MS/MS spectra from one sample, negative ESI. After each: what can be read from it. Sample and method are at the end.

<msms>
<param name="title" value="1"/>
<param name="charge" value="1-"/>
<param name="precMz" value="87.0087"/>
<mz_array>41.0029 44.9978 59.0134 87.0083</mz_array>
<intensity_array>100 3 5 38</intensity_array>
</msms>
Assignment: Peaks explained: 59.0134 C2H3O2-, 41.0029 C2HO-. Composition C3H3O3-; not identified further. tR 2.4 min. Collision energy 35.

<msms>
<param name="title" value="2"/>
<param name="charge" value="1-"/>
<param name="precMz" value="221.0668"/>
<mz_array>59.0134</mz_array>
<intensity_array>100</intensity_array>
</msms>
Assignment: Composition C8H13O7-; not identified further. tR 2.5 min. Collision energy 35.
Candidates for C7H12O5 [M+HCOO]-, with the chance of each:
Glyceryl diacetate, CC(=O)OCC(CO)OC(C)=O 25%
[(2R,3S)-1,2-dihydroxy-5-oxopentan-3-yl] acetate, CC(=O)OC(CC=O)C(O)CO 3%
none of these 72%

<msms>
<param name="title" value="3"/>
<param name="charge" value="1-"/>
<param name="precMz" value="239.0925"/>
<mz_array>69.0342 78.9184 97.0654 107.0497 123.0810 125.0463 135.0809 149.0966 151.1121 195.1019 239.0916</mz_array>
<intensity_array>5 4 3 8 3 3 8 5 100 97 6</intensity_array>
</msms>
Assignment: Level 2: CMPF | C12H16O5 | [M-H]- | CCCc1oc(CCC(=O)O)c(C(=O)O)c1C Regioisomers cannot be ruled out by MS2. Compound class: Fatty Acyls. tR 2.6 min. Collision energy 35.

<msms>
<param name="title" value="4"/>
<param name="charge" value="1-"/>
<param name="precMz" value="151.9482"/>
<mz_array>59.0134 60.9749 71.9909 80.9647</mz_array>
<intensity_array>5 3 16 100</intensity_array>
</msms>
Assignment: C2H2NO3S2-; most likely C2H3NO3S2 as [M-H]-. No structure assigned. tR 2.6 min. Collision energy 35.
Candidates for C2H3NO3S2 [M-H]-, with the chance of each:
cyano(sulfosulfanyl)methane, N#CCSS(=O)(=O)O 45%
none of these 55%

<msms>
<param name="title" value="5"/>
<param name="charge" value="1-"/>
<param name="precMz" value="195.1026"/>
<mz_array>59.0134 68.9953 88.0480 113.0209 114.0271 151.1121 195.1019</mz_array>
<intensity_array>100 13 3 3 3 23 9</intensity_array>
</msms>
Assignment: Composition C11H15O3-; not identified further. May be an in-source fragment. tR 2.7 min. Collision energy 35.

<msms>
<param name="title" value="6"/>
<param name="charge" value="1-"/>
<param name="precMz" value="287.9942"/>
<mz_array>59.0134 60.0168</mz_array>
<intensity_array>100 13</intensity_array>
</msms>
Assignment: Unassigned. tR 2.9 min. Collision energy 35.

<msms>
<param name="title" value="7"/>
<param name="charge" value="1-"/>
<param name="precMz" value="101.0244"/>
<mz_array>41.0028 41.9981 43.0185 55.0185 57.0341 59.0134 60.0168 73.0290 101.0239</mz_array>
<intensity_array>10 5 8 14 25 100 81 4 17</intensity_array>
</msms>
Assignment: Composition C4H5O3-; not identified further. tR 2.9 min. Collision energy 35.

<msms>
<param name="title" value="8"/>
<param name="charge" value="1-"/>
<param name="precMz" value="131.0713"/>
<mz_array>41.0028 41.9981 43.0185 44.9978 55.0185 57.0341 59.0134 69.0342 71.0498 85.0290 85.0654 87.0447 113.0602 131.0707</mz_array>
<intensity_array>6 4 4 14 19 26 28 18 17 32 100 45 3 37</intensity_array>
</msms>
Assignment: Fragment formulas: 87.0447 C4H7O2-, 85.0654 C5H9O-. Composition C6H11O3-; not identified further. tR 3.0 min. Collision energy 35.

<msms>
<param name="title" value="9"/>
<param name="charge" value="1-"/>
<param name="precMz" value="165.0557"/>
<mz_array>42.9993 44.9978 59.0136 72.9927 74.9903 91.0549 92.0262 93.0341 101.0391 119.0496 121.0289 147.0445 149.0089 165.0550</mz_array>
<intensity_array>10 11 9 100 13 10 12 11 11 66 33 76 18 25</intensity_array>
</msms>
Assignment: [M-H]- of C9H10O3. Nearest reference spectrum 3-phenyllactic acid, OC(=O)C(O)Cc1ccccc1; the fit is partial, so an isomer is as likely. tR 3.1 min. Collision energy 35.

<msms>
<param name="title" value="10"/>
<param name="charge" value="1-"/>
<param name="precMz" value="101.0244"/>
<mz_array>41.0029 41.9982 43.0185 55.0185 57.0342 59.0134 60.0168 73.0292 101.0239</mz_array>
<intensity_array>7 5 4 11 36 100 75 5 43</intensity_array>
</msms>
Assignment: Peaks explained: 59.0134 C2H3O2-, 57.0342 C3H5O-, 55.0185 C3H3O-. Composition C4H5O3-; not identified further. tR 3.3 min. Collision energy 35.

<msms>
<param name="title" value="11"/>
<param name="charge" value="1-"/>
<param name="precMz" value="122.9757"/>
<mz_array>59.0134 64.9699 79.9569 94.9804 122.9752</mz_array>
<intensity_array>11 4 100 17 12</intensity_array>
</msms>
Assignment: C2H3O4S-; most likely C2H4O4S as [M-H]-. No structure assigned. Likely class: Organic sulfonic acids and derivatives. tR 3.3 min. Collision energy 35.
Candidates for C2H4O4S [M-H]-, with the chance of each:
Sulfoacetaldehyde, O=CCS(=O)(=O)O 48%
oxirane-2-sulfonic acid, O=S(=O)(O)C1CO1 4%
none of these 48%

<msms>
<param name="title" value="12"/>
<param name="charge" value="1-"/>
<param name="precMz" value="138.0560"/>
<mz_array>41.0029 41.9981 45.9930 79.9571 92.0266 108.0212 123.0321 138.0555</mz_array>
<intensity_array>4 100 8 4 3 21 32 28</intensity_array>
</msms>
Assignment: C7H8NO2-; most likely C7H9NO2 as [M-H]-. No structure assigned. tR 3.4 min. Collision energy 35.
Candidates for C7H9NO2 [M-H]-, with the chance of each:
CCC1=C(C)C(=O)NC1=O 15%
none of these 85%

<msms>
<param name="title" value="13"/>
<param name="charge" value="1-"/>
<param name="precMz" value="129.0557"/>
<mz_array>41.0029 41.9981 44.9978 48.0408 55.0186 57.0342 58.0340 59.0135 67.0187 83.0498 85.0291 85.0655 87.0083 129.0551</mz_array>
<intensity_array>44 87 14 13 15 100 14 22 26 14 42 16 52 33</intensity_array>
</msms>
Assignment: Assigned ions: 87.0083 C3H3O3-, 57.0342 C3H5O-, 41.0029 C2HO-. Composition C6H9O3-; not identified further. tR 3.6 min. Collision energy 35.

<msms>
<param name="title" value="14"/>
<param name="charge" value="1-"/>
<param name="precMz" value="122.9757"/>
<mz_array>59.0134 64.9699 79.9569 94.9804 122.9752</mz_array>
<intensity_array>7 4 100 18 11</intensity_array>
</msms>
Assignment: C2H3O4S-; most likely C2H4O4S as [M-H]-. No structure assigned. Likely class: Organic sulfonic acids and derivatives. tR 3.7 min. Collision energy 35.
Candidates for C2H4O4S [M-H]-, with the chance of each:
Sulfoacetaldehyde, O=CCS(=O)(=O)O 48%
oxirane-2-sulfonic acid, O=S(=O)(O)C1CO1 4%
none of these 48%

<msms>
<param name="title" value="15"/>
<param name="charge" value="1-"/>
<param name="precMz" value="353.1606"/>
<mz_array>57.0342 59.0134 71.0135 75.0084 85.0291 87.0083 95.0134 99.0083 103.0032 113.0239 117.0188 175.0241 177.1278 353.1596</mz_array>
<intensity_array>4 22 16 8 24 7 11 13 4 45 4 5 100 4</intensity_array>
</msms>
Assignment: C18H25O7-; most likely C18H26O7 as [M-H]-. No structure assigned. Likely class: Organooxygen compounds. tR 3.8 min. Collision energy 35.
Candidates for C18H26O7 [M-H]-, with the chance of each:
Propofol .beta.-Glucuronide, CC(C)c1cccc(C(C)C)c1OC1OC(C(=O)O)C(O)C(O)C1O 50%
CCCCCCc1ccc(OC2OC(C(=O)O)C(O)C(O)C2O)cc1 (in silico) 3%
none of these 47%

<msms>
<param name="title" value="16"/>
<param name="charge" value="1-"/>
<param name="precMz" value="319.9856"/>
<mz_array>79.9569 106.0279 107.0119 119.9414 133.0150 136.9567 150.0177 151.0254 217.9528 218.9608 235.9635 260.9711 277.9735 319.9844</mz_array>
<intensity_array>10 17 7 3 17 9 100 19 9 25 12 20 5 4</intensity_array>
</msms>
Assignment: Unknown. tR 4.0 min. Collision energy 35.

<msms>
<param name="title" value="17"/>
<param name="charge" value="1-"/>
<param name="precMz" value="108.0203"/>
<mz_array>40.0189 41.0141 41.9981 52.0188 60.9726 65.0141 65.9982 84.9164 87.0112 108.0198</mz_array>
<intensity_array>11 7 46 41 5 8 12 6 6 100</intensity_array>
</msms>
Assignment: Fragment formulas: 52.0188 C3H2N-, 41.9981 CNO-. C4H2N3O-; most likely C4H3N3O as [M-H]-. No structure assigned. tR 4.0 min. Collision energy 35.
Candidates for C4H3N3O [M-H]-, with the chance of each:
3-oxo-1,2-dihydropyrazole-4-carbonitrile, N#Cc1c[nH][nH]c1=O 36%
4-iminopyridazin-3-one, N=C1C=CN=NC1=O 8%
none of these 56%

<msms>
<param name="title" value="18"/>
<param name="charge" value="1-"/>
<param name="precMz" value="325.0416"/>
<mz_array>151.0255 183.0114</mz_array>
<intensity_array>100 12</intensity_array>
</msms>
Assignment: Composition C10H6N8NaO4-; not identified further. This ion alone may not settle the call. tR 4.0 min. Collision energy 35.

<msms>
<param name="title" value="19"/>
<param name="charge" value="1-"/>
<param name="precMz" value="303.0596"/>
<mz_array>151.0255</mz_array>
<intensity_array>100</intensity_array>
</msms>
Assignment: Composition C10H7N8O4-; not identified further. tR 4.1 min. Collision energy 35.

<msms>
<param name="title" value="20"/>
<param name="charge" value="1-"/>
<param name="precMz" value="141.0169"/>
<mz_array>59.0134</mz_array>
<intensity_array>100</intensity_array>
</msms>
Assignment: Composition C4H6NaO4-; not identified further. This ion alone may not settle the call. tR 4.3 min. Collision energy 35.

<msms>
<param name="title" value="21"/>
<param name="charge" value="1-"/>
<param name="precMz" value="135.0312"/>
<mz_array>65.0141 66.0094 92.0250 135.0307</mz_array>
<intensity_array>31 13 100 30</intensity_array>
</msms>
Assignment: Composition C5H3N4O-; not identified further. Likely class: Imidazopyrimidines. tR 4.4 min. Collision energy 35.

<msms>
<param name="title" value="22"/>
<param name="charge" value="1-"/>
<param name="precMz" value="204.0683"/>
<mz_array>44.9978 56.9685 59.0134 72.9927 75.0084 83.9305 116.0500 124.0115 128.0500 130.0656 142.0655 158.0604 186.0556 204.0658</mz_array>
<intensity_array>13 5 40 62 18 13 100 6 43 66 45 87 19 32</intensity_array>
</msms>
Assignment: Fragments: 158.0604 C10H8NO-, 142.0655 C10H8N-, 130.0656 C9H8N-, 128.0500 C9H6N-, 116.0500 C8H6N-, 72.9927 C2HO3-. Composition C11H10NO3-; not identified further. Likely class: Indoles and derivatives. tR 4.6 min. Collision energy 35.

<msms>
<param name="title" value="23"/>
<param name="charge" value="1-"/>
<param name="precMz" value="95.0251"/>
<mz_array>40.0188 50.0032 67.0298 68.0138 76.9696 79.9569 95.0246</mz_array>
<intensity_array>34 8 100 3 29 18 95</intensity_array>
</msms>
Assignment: C4H3N2O-; most likely C4H4N2O as [M-H]-. No structure assigned. tR 5.0 min. Collision energy 35.
Candidates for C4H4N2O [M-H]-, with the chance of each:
1H-imidazole-5-carbaldehyde, O=Cc1cnc[nH]1 24%
2-Hydroxypyrazine, O=c1cncc[nH]1 3%
none of these 73%

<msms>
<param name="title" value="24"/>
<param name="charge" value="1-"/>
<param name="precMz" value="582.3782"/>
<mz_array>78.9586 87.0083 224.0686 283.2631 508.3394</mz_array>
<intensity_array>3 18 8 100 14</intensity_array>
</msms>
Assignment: Level 3: C26H54NO7P | [M+CH3COO]- | LPC 18:0 or isomer. The spectrum gives chain length, not branching or attachment site. tR 5.0 min. Collision energy 35.

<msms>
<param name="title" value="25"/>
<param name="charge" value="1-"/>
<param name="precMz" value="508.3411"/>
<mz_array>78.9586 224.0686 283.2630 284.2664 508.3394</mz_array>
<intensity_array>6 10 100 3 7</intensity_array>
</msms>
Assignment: Composition C25H51NO7P-; not identified further. Likely class: Glycerophospholipids. tR 5.0 min. Collision energy 35.

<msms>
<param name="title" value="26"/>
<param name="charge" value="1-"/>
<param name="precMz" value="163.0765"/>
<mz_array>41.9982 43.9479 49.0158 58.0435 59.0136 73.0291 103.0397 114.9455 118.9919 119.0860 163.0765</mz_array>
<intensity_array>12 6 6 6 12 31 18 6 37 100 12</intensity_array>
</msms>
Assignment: C10H11O2-; most likely C10H12O2 as [M-H]-. No structure assigned. Likely class: Benzene and substituted derivatives. tR 5.1 min. Collision energy 35.
Candidates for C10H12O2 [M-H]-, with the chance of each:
2-phenylbutyric acid, CCC(C(=O)O)c1ccccc1 25%
2,4,6-trimethylbenzoic acid, Cc1cc(C)c(C(=O)O)c(C)c1 7%
CC(C)(C(=O)O)c1ccccc1 3%
none of these 65%

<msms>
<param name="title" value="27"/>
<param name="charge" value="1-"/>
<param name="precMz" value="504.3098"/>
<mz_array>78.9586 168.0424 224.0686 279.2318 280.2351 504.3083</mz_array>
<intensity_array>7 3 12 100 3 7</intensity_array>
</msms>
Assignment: Fragment formulas: 279.2318 C18H31O2-, 224.0686 C7H15NO5P-. C25H47NO7P-; most likely C25H48NO7P as [M-H]-. No structure assigned. Likely class: Glycerophospholipids. tR 5.2 min. Collision energy 35.
Candidates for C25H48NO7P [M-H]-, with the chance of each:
CCCCCC=CCC=CCCCCCCCC(=O)OCC(O)COP(=O)(O)OCCN(C)C (in silico) 13%
CCCCCC=CCC=CCCCCCCCC(=O)OC(CO)COP(=O)(O)OCCN(C)C 13%
none of these 74%

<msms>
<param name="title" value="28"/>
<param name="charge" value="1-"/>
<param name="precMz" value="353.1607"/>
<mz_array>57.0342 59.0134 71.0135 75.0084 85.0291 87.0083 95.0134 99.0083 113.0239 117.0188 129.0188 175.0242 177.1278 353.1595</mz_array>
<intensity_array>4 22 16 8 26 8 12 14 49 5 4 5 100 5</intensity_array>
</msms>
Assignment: C18H25O7-; most likely C18H26O7 as [M-H]-. No structure assigned. Likely class: Organooxygen compounds. tR 5.2 min. Collision energy 35.
Candidates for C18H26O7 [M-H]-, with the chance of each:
Propofol .beta.-Glucuronide, CC(C)c1cccc(C(C)C)c1OC1OC(C(=O)O)C(O)C(O)C1O 50%
CCCCCCc1ccc(OC2OC(C(=O)O)C(O)C(O)C2O)cc1 (in silico) 3%
none of these 47%

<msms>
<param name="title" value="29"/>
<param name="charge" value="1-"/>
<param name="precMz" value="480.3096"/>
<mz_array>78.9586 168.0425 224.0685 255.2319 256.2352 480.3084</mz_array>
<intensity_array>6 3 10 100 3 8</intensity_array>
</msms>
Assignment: Main product ions: 255.2319 C16H31O2-, 224.0685 C7H15NO5P-, 78.9586 O3P-. Composition C23H47NO7P-; not identified further. Likely class: Glycerophospholipids. tR 5.3 min. Collision energy 35.

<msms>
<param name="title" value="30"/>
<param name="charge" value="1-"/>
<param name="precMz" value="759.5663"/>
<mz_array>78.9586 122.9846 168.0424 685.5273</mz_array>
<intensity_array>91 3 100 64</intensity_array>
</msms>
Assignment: Main product ions: 685.5273 C38H74N2O6P-, 168.0424 C4H11NO4P-, 78.9586 O3P-. C41H80N2O8P-; most likely C39H77N2O6P as [M+CH3COO]-. No structure assigned. Likely class: Sphingolipids. tR 5.3 min. Collision energy 35.

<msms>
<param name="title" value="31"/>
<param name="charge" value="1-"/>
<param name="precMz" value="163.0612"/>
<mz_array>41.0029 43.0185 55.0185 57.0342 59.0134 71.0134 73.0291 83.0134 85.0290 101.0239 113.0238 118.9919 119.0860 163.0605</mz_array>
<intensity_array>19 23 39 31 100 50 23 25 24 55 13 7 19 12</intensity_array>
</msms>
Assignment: Composition C6H11O5-; not identified further. tR 5.4 min. Collision energy 35.

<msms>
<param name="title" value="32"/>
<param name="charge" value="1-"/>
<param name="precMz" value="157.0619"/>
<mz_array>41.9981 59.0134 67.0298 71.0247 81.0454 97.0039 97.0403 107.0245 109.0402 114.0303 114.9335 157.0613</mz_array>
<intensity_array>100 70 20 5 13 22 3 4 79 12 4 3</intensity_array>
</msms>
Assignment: Peaks explained: 109.0402 C5H5N2O-, 97.0039 C3HN2O2-, 81.0454 C4H5N2-, 67.0298 C3H3N2-, 59.0134 C2H3O2-, 41.9981 CNO-. C6H9N2O3-; most likely C6H10N2O3 as [M-H]-. No structure assigned. tR 5.4 min. Collision energy 35.
Candidates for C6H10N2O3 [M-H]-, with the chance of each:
1-(1H-imidazol-4-yl)propane-1,2,3-triol, OCC(O)C(O)c1c[nH]cn1 48%
1-(1H-pyrazol-4-yl)propane-1,2,3-triol, OCC(O)C(O)c1cn[nH]c1 4%
none of these 48%

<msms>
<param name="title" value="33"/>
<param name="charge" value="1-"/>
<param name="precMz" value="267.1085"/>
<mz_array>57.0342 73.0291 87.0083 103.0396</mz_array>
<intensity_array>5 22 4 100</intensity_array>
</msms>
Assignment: Composition C10H19O8-; not identified further. tR 5.4 min. Collision energy 35.

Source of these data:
Species: Homo sapiens
Instrument: Thermo Orbitrap Fusion Lumos Tribrid
Preparation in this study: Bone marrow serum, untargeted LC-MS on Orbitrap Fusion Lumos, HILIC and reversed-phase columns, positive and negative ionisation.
Run details: time: day 28 after CAR T infusion; material: bone marrow serum; method: HILIC negative; clinical group: leukemia, short-term responder to CD19 CAR T therapy; treatment: CD19 CAR T cell therapy
Project: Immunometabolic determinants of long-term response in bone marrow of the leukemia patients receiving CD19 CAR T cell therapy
